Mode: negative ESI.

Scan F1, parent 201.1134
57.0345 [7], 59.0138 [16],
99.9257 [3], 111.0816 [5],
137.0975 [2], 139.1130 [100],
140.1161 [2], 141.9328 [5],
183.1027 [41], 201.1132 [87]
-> [M-H]- of Sebacic acid (C10H18O4); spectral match. O=C(O)CCCCCCCCC(=O)O. Belongs to Fatty Acyls. Collision energy 27.5.
Fragment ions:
57.0345 C3H5O-
111.0816 C7H11O-
137.0975 C9H13O-
139.1130 C9H15O-
183.1027 C10H15O3-
201.1132 C10H17O4- (precursor)

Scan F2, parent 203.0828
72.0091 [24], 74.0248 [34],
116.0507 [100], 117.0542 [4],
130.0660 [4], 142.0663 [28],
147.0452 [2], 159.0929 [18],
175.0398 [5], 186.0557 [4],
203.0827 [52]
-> [M-H]-, C11H12N2O2, NC(Cc1c[nH]c2ccccc12)C(=O)O, Tryptophan [level 2]. Belongs to Indoles and derivatives. Collision energy 27.5.
Fragment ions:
72.0091 C2H2NO2-
74.0248 C2H4NO2- glycinate
116.0507 C8H6N- (*c1c[nH]c2ccccc12)
130.0660 C9H8N- (*Cc1c[nH]c2ccccc12)
142.0663 C10H8N-
159.0929 C10H11N2-
186.0557 C11H8NO2-
203.0827 C11H11N2O2- (precursor)

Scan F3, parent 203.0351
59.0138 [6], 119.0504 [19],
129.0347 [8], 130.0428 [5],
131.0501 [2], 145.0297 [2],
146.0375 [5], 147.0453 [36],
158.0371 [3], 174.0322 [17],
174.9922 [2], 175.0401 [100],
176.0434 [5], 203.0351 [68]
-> Ion C11H7O4-, likely [M-H]- of C11H8O4; structure open. Likely class: Tropones. (p = 0.99). Collision energy 27.5.
Structure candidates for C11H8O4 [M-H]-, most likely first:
Pyrogallin, O=c1c(O)cccc2ccc(O)c(O)c12: 0.08
O=Cc1ccc2ccc(O)c(O)c2c1O: 0.04
not listed: 0.88
Fragment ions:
119.0504 C8H7O-
129.0347 C9H5O-
147.0453 C9H7O2-
174.0322 C10H6O3-•
175.0401 C10H7O3-
203.0351 C11H7O4- (precursor)

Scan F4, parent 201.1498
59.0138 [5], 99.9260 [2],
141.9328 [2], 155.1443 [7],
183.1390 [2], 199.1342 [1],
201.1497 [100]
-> Composition C11H21O3-; not identified further. (p = 1.00). Collision energy 27.5.
Fragment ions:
59.0138 C2H3O2-
155.1443 C10H19O-
183.1390 C11H19O2-
201.1497 C11H21O3- (precursor)

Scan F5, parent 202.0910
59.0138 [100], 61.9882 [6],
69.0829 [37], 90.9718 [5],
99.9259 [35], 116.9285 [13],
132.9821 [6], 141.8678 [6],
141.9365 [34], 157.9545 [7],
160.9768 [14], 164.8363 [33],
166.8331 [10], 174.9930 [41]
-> No annotation. Collision energy 27.5.

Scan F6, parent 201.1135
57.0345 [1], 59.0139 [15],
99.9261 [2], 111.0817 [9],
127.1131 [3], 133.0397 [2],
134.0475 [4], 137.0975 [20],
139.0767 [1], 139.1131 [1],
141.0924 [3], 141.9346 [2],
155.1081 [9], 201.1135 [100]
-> Composition C10H17O4-; not identified further. (p = 1.00). Collision energy 27.5.
Fragment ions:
57.0345 C3H5O-
59.0139 C2H3O2-
111.0817 C7H11O-
127.1131 C8H15O-
137.0975 C9H13O-
139.0767 C8H11O2-
139.1131 C9H15O-
141.0924 C8H13O2-
155.1081 C9H15O2-
201.1135 C10H17O4- (precursor)

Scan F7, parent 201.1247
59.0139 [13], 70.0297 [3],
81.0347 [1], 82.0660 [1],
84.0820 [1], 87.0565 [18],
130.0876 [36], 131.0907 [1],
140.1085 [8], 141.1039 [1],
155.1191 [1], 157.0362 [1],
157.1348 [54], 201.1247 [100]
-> [M-H]-, C9H18N2O3, CC(C)CC(NC(=O)C(C)N)C(=O)O, Ala-Leu [level 2] Alternative with the same formula: Ala-Ile (CCC(C)C(NC(=O)C(C)N)C(=O)O). Compound class: Organic acids and derivatives / Carboxylic acids and derivatives. Collision energy 27.5.
Fragment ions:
70.0297 C3H4NO-
82.0660 C5H8N-
84.0820 C5H10N-
87.0565 C3H7N2O-
130.0876 C6H12NO2-
140.1085 C8H14NO-
141.1039 C7H13N2O-
157.1348 C8H17N2O-
201.1247 C9H17N2O3- (precursor)

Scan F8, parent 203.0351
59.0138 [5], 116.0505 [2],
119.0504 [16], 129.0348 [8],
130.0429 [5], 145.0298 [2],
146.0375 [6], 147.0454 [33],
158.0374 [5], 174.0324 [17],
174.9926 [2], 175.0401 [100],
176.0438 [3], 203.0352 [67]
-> Ion C11H7O4-, likely [M-H]- of C11H8O4; structure open. Likely class: Tropones. (p = 0.99). Collision energy 27.5.
Structure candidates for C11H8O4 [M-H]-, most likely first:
Pyrogallin, O=c1c(O)cccc2ccc(O)c(O)c12: 0.08
O=Cc1ccc2ccc(O)c(O)c2c1O: 0.04
not listed: 0.88
Fragment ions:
119.0504 C8H7O-
129.0348 C9H5O-
147.0454 C9H7O2-
174.0324 C10H6O3-•
175.0401 C10H7O3-
203.0352 C11H7O4- (precursor)
